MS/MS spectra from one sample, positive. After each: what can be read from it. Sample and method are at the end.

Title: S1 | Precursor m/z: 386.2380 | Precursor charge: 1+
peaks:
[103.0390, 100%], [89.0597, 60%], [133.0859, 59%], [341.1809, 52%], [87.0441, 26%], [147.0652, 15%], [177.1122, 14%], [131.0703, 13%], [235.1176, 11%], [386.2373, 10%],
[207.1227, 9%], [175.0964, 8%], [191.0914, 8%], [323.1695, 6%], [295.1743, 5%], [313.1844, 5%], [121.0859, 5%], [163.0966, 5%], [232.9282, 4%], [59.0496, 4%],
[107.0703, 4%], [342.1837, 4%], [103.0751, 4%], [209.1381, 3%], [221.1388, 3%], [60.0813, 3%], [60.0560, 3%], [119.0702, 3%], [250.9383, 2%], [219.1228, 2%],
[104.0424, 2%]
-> C16H36NO9+; most likely C16H32O9 as [M+NH4]+. No structure assigned. Retention time: 2.2 min.
Ranked candidates for C16H32O9 [M+NH4]+: CCOC(=O)COCCOCCOCCOCCOCCOCCO (14%) | other (86%)

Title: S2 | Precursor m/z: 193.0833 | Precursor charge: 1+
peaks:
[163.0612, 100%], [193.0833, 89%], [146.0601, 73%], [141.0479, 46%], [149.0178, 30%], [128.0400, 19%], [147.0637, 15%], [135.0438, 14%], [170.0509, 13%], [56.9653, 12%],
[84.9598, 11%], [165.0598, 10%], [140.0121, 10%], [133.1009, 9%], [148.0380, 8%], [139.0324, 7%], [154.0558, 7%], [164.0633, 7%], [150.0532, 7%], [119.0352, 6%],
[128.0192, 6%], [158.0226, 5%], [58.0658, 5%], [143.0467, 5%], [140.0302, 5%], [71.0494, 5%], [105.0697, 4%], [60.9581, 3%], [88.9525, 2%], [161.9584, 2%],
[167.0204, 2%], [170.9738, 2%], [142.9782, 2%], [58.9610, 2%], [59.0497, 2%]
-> No annotation. Retention time: 2.2 min.

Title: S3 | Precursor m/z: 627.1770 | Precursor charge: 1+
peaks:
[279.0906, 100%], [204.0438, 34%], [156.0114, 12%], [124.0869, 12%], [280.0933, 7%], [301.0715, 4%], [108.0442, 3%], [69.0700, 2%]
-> Unassigned. Retention time: 2.3 min.

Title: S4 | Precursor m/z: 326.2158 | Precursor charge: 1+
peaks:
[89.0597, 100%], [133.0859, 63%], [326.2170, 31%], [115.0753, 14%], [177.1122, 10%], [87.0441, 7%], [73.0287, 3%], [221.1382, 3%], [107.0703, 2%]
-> C14H32NO7+; most likely C14H28O7 as [M+NH4]+. No structure assigned. Retention time: 2.6 min.
Ranked candidates: 21-Crown-7, C1COCCOCCOCCOCCOCCOCCO1 as [M+NH4]+ (45%) | C=COCCOCCOCCOCCOCCOCCO as [M+NH4]+ (12%) | 2-methyl-1,3,6,9,12,15,18-heptaoxacycloicosane, CC1OCCOCCOCCOCCOCCOCCO1 as [M+NH4]+ (7%) | NCCOCCOCCOCCOCCOCCOCCO as [M+H]+ (3%) | other (33%)

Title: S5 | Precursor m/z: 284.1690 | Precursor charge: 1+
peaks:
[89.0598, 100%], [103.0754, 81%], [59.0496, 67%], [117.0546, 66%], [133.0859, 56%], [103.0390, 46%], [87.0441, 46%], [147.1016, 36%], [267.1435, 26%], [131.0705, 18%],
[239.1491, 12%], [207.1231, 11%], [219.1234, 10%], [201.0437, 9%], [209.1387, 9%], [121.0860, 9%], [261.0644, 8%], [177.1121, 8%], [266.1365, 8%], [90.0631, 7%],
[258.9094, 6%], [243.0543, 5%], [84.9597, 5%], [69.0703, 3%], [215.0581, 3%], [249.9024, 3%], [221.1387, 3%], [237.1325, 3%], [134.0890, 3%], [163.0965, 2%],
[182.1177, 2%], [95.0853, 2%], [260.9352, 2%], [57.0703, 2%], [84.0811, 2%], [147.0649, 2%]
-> C11H26NO7+; most likely C11H22O7 as [M+NH4]+. No structure assigned. Retention time: 2.0 min.

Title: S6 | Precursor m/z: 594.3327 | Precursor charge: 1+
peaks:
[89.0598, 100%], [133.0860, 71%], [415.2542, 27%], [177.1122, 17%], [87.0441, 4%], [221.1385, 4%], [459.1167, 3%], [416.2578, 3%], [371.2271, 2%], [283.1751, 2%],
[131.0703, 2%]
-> C24H52NO15+; most likely C24H48O15 as [M+NH4]+. No structure assigned. Class: Organooxygen compounds. Retention time: 2.5 min.
Ranked candidates for C24H48O15 [M+NH4]+: OCCOCCOCCOCCOCCOCCOCCOCCOCCOC1OC(CO)C(O)C(O)C1O (in silico) (21%) | other (79%)

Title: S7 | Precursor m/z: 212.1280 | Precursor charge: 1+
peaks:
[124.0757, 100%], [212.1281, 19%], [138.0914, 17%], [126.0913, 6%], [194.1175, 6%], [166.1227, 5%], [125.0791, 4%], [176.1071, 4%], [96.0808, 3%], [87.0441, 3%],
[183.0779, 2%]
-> Ion formula C11H18NO3+; adduct and structure open. Retention time: 2.5 min.

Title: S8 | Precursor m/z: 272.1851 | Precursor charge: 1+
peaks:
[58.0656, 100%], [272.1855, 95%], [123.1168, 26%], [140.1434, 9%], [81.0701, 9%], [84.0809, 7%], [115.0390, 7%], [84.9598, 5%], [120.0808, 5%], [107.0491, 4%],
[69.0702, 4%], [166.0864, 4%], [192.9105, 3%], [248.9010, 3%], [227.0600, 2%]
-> C14H26NO4+; most likely C14H25NO4 as [M+H]+. No structure assigned. Class: Fatty Acyls. Retention time: 2.3 min.
Ranked candidates for C14H25NO4 [M+H]+: COC(=O)CCC(=O)OC1CC(C)(C)NC(C)(C)C1 (25%) | CC1(C)CC(OC(=O)CCCC(=O)O)CC(C)(C)N1 (23%) | CC(CC(=O)OC1CC(C)(C)NC(C)(C)C1)C(=O)O (4%) | other (48%)

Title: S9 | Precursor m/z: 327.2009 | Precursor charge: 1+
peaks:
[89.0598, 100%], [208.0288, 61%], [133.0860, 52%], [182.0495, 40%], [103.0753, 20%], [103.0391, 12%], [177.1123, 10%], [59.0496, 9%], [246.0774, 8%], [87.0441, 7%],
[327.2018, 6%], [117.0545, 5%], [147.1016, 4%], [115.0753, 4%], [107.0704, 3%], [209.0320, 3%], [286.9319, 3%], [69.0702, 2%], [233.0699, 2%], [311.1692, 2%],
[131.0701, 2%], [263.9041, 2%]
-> heptaethylene glycol, OCCOCCOCCOCCOCCOCCOCCO; C14H30O8, [M+H]+. No standard was run. Class: Organooxygen compounds. Retention time: 2.5 min.
Ranked candidates for C14H30O8 [M+H]+: heptaethylene glycol, OCCOCCOCCOCCOCCOCCOCCO (95%) | other (5%)

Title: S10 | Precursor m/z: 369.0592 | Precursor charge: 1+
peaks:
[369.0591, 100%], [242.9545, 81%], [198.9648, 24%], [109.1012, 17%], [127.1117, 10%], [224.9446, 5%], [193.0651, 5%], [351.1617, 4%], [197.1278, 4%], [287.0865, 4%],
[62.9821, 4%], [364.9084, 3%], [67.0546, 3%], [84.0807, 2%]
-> Unknown. Retention time: 2.1 min.

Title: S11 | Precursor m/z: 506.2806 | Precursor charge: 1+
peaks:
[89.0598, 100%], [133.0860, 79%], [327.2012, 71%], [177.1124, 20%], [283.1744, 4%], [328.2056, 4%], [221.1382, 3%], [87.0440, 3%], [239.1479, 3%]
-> C20H44NO13+; most likely C20H40O13 as [M+NH4]+. No structure assigned. Class: Organooxygen compounds. Retention time: 2.0 min.
Ranked candidates for C20H40O13 [M+NH4]+: OCCOCCOCCOCCOCCOCCOCCOC1OC(CO)C(O)C(O)C1O (in silico) (20%) | other (80%)

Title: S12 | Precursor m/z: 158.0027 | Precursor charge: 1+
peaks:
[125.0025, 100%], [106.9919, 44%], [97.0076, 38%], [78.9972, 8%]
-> Unknown. Retention time: 2.2 min.

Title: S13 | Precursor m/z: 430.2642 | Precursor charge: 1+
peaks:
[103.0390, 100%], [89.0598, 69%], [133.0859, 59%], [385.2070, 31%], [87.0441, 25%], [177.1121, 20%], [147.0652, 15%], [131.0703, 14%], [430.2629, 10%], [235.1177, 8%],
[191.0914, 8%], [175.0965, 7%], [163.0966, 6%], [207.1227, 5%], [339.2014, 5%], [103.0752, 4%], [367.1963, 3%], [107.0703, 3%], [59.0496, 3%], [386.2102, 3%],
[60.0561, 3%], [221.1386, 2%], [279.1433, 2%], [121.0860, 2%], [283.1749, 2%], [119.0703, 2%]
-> C18H40NO10+; most likely C18H36O10 as [M+NH4]+. No structure assigned. Retention time: 2.5 min.
Ranked candidates for C18H36O10 [M+NH4]+: CCOC(=O)COCCOCCOCCOCCOCCOCCOCCO (35%) | COC(=O)CCOCCOCCOCCOCCOCCOCCOCCO (13%) | other (52%)

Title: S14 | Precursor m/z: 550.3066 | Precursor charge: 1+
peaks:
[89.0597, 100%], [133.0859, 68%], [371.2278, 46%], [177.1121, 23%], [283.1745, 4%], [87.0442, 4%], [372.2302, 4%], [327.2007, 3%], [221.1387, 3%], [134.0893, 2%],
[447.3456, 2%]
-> C22H48NO14+; most likely C22H44O14 as [M+NH4]+. No structure assigned. Class: Organooxygen compounds. Retention time: 2.3 min.
Ranked candidates for C22H44O14 [M+NH4]+: OCCOCCOCCOCCOCCOCCOCCOCCOC1OC(CO)C(O)C(O)C1O (in silico) (20%) | other (80%)

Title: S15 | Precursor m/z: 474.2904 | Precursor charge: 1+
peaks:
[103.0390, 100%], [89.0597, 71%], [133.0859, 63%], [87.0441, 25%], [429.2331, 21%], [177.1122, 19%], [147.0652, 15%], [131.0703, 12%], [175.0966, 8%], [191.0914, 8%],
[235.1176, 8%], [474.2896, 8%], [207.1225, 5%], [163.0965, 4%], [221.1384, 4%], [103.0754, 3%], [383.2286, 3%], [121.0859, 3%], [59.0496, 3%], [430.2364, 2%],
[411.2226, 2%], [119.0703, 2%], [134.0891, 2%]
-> C20H44NO11+; most likely C20H40O11 as [M+NH4]+. No structure assigned. Retention time: 2.6 min.
Ranked candidates for C20H40O11 [M+NH4]+: CCOC(=O)COCCOCCOCCOCCOCCOCCOCCOCCO (in silico) (19%) | other (81%)

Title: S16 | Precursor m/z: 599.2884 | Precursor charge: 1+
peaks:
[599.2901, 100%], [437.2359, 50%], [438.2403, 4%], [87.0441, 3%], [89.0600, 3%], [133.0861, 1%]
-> C24H48NaO15+; most likely C24H48O15 as [M+Na]+. No structure assigned. Class: Organooxygen compounds. Another ion of the same compound would help confirm this. Retention time: 2.5 min.

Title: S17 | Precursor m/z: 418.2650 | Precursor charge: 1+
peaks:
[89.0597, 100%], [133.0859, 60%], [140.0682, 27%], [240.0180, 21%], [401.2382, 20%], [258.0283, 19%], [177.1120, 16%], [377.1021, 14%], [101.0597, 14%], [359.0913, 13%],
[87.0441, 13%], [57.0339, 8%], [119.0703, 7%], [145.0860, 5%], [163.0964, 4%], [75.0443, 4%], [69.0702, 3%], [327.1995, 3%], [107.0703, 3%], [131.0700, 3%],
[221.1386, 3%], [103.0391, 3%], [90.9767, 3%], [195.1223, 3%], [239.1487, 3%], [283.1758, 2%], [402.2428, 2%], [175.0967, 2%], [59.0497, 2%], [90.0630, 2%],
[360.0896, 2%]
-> C17H40NO10+; most likely C17H36O10 as [M+NH4]+. No structure assigned. Retention time: 2.3 min.

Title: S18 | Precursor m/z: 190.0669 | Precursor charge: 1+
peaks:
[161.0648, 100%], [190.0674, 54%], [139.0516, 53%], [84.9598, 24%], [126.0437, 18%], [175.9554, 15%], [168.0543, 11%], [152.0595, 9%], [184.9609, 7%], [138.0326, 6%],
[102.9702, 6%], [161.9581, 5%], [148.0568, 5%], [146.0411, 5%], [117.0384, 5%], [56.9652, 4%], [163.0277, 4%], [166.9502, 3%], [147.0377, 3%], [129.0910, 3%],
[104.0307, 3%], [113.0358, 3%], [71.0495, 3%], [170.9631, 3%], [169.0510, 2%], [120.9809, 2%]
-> No confident match or formula. Retention time: 2.2 min.

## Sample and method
Sample origin: Homo sapiens
MS platform: Q Exactive
Study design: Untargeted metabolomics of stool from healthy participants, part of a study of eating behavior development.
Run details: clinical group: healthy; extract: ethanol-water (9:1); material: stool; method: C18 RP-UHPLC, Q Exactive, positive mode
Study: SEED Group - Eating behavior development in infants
